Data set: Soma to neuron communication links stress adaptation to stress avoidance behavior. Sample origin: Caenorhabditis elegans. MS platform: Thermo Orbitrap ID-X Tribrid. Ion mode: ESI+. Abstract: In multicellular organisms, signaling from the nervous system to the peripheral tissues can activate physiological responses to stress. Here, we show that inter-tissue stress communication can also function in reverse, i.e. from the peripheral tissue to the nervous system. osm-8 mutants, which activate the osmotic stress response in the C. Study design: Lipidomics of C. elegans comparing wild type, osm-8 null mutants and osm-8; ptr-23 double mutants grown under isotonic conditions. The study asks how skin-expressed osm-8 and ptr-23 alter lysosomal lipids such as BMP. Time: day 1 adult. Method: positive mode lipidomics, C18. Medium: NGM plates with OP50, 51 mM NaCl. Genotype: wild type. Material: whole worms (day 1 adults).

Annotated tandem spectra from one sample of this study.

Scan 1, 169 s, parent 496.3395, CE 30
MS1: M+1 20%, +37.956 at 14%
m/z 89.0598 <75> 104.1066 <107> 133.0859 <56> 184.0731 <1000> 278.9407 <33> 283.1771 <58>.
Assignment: lysophosphatidylcholine; LPC 16:0; C24H50NO7P; [M+H]+. Branching and the place of the chain on the backbone are not determined.
Peak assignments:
- 104.1066 C5H14NO+
- 184.0731 C5H15NO4P+

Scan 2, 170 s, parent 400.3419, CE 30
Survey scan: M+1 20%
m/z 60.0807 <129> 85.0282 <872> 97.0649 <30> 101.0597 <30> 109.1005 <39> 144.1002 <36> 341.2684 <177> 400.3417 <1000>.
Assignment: acylcarnitine; CAR 16:0; C23H45NO4; [M+H]+. Branching and the place of the chain on the backbone are not determined.
Peak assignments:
- 60.0807 C3H10N+
- 85.0282 C4H5O2+
- 109.1005 C8H13+
- 341.2684 C20H37O4+ (loss of C3H9N)
- 400.3417 C23H46NO4+ precursor

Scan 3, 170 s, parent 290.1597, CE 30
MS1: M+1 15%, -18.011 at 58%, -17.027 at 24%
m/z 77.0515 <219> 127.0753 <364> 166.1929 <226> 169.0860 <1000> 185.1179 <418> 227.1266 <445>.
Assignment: C13H24NO6+; most likely C13H20O6 as [M+NH4]+. No structure assigned. Estimated probability 0.92.
Peak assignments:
- 127.0753 C7H11O2+ (loss of C6H13NO4)
- 169.0860 C9H13O3+ (loss of C4H11NO3)
- 227.1266 C12H19O4+ (loss of CH5NO2)

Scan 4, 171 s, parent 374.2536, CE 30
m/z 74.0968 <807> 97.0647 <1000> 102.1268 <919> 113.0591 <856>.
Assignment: The ion is C19H36NO6+. Estimated probability 0.91.
Peak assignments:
- 74.0968 C4H12N+
- 97.0647 C6H9O+
- 102.1268 C6H16N+
- 113.0591 C6H9O2+

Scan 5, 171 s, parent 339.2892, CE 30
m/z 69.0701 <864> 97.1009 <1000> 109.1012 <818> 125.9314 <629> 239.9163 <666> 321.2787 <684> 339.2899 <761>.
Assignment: The ion is C21H39O3+. Estimated probability 0.92.
Candidates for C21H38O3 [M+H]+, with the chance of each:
- Ilanefuranone, CCCCCCCCCCCCCCC1(C)OC(CCO)=CC1=O (22%)
- other (78%)
Peak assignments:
- 69.0701 C5H9+
- 97.1009 C7H13+
- 109.1012 C8H13+
- 321.2787 C21H37O2+ (loss of H2O)
- 339.2899 C21H39O3+ precursor

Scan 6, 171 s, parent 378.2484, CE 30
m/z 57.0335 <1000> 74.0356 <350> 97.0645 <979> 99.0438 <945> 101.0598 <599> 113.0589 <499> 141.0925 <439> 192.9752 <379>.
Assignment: The ion is C18H36NO7+. Estimated probability 0.92.
Peak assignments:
- 57.0335 C3H5O+
- 97.0645 C6H9O+
- 99.0438 C5H7O2+
- 101.0598 C5H9O2+
- 113.0589 C6H9O2+

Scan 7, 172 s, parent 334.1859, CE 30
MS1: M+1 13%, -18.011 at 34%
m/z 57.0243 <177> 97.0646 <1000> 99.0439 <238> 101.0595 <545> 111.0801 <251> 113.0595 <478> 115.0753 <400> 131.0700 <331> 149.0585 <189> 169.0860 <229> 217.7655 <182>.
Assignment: The ion is C15H28NO7+. Estimated probability 0.97.
Peak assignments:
- 97.0646 C6H9O+
- 99.0439 C5H7O2+
- 101.0595 C5H9O2+
- 111.0801 C7H11O+
- 113.0595 C6H9O2+
- 115.0753 C6H11O2+
- 131.0700 C6H11O3+
- 149.0585 C9H9O2+ (loss of C6H19NO5)
- 169.0860 C9H13O3+ (loss of C6H15NO4)

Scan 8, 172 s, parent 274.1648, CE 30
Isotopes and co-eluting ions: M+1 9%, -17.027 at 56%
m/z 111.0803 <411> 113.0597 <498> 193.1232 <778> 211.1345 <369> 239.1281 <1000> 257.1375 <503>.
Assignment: C13H24NO5+; most likely C13H20O5 as [M+NH4]+. No structure assigned. Estimated probability 0.97.
Peak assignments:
- 111.0803 C7H11O+ (loss of C6H13NO4)
- 113.0597 C6H9O2+ (loss of C7H15NO3)
- 239.1281 C13H19O4+ (loss of H2O + NH3)
- 257.1375 C13H21O5+ (loss of NH3)

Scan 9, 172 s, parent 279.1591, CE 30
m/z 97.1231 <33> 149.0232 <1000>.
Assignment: The ion is C16H23O4+. Estimated probability 1.00.
Candidates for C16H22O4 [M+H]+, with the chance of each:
- Dibutyl phthalate, CCCCOC(=O)c1ccccc1C(=O)OCCCC (26%)
- Diisobutyl phthalate, CC(C)COC(=O)c1ccccc1C(=O)OCC(C)C (6%)
- Octyl hydrogen phthalate, CCCCCCCCOC(=O)c1ccccc1C(=O)O (6%)
- other (62%)
Peak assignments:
- 149.0232 C8H5O3+ (loss of C8H18O)

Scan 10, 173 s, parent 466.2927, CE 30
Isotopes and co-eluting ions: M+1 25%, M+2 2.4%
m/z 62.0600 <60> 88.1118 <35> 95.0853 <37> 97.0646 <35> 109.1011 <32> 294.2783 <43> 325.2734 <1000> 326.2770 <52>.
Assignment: Level 3: LPE 17:1 | C22H44NO7P | [M+H]+.
Peak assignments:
- 62.0600 C2H8NO+
- 294.2783 C19H36NO+ (loss of C3H9O6P)
- 325.2734 C20H37O3+ (loss of C2H8NO4P)

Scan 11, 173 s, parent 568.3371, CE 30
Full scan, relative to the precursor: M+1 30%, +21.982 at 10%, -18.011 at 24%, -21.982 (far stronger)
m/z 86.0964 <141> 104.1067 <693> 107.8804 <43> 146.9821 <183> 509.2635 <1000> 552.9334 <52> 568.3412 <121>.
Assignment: C28H52NNaO7P+; most likely C28H52NO7P as [M+Na]+. No structure assigned. Likely class: Glycerophospholipids. Estimated probability 0.94.
Peak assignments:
- 86.0964 C5H12N+
- 104.1067 C5H14NO+
- 146.9821 C2H5NaO4P+
- 509.2635 C25H43NaO7P+ (loss of C3H9N)
- 568.3412 C28H52NNaO7P+ precursor

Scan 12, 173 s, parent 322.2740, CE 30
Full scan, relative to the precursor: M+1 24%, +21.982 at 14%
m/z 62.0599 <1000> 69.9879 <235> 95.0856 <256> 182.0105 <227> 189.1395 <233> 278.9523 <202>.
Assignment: [M+H]+ of NAE 18:3, C20H35NO2 (rule-based lipid annotation). The chain is known only by its carbons and double bonds.
Peak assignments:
- 62.0599 C2H8NO+
- 95.0856 C7H11+

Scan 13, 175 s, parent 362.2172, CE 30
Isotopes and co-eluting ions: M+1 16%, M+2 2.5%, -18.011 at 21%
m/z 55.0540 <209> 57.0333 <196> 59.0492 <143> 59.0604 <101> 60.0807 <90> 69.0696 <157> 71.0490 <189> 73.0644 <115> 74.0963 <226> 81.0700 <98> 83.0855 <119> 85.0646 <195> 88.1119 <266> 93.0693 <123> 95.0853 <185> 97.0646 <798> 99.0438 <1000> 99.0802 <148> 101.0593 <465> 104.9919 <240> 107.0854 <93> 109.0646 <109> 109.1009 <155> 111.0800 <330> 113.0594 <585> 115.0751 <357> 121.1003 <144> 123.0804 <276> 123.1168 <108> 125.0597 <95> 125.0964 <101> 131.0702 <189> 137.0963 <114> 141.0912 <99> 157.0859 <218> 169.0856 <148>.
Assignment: The ion is C17H32NO7+. Estimated probability 0.98.
Peak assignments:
- 55.0540 C4H7+
- 57.0333 C3H5O+
- 59.0492 C3H7O+
- 69.0696 C5H9+
- 71.0490 C4H7O+
- 73.0644 C4H9O+
- 81.0700 C6H9+
- 83.0855 C6H11+
- 85.0646 C5H9O+
- 93.0693 C7H9+
- 95.0853 C7H11+
- 97.0646 C6H9O+
- 99.0438 C5H7O2+
- 99.0802 C6H11O+
- 101.0593 C5H9O2+
- 107.0854 C8H11+
- 109.0646 C7H9O+
- 109.1009 C8H13+
- 111.0800 C7H11O+
- 113.0594 C6H9O2+
- 115.0751 C6H11O2+
- 121.1003 C9H13+
- 123.0804 C8H11O+
- 123.1168 C9H15+
- 125.0597 C7H9O2+
- 125.0964 C8H13O+
- 131.0702 C6H11O3+
- 137.0963 C9H13O+
- 141.0912 C8H13O2+
- 157.0859 C8H13O3+
- 169.0856 C9H13O3+ (loss of C8H19NO4)

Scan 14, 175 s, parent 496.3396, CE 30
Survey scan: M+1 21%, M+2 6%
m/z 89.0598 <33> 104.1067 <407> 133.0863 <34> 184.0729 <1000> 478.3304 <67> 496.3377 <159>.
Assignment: Level 3: LPC 16:0 | C24H50NO7P | [M+H]+.
Peak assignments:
- 104.1067 C5H14NO+
- 184.0729 C5H15NO4P+
- 496.3377 C24H51NO7P+ precursor

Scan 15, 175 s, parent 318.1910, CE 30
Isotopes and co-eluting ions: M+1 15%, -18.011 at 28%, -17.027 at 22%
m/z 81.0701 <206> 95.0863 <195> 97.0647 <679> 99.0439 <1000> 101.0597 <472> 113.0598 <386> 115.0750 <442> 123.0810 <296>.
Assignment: C15H28NO6+; most likely C15H24O6 as [M+NH4]+. No structure assigned. Estimated probability 0.87.
Peak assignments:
- 81.0701 C6H9+
- 95.0863 C7H11+
- 97.0647 C6H9O+
- 99.0439 C5H7O2+
- 101.0597 C5H9O2+
- 113.0598 C6H9O2+
- 115.0750 C6H11O2+
- 123.0810 C8H11O+ (loss of C7H17NO5)

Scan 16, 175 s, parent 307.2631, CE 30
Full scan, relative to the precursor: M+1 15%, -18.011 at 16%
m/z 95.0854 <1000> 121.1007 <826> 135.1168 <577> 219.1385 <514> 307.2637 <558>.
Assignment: The ion is C20H35O2+. Estimated probability 0.99.
Candidates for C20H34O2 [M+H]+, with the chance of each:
- 2,16-Kauranediol, CC1(C)CC(O)CC2(C)C1CCC13CC(CCC12)C(C)(O)C3 (9%)
- Stemodin, CC1(C)CC(O)CC2(C)C1CCC1CC3CC12CCC3(C)O (3%)
- other (88%)
Peak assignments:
- 95.0854 C7H11+
- 121.1007 C9H13+ (loss of C11H22O2)
- 135.1168 C10H15+ (loss of C10H20O2)
- 307.2637 C20H35O2+ precursor

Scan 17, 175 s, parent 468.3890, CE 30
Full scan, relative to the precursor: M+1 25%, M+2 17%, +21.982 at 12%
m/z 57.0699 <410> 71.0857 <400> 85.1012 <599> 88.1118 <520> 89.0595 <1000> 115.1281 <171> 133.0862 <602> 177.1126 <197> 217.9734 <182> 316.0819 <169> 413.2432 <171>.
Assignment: The ion is C24H54NO7+. Likely class: Organooxygen compounds. Estimated probability 0.97.
Peak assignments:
- 57.0699 C4H9+
- 71.0857 C5H11+
- 85.1012 C6H13+

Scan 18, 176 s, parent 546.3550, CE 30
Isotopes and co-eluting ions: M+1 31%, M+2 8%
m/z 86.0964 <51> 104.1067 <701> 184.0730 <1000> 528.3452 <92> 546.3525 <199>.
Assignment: LPC 20:3, C28H52NO7P, [M+H]+; lysophosphatidylcholine by its class-specific fragments.
Peak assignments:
- 86.0964 C5H12N+
- 104.1067 C5H14NO+
- 184.0730 C5H15NO4P+
- 528.3452 C28H51NO6P+ (loss of H2O)
- 546.3525 C28H53NO7P+ precursor
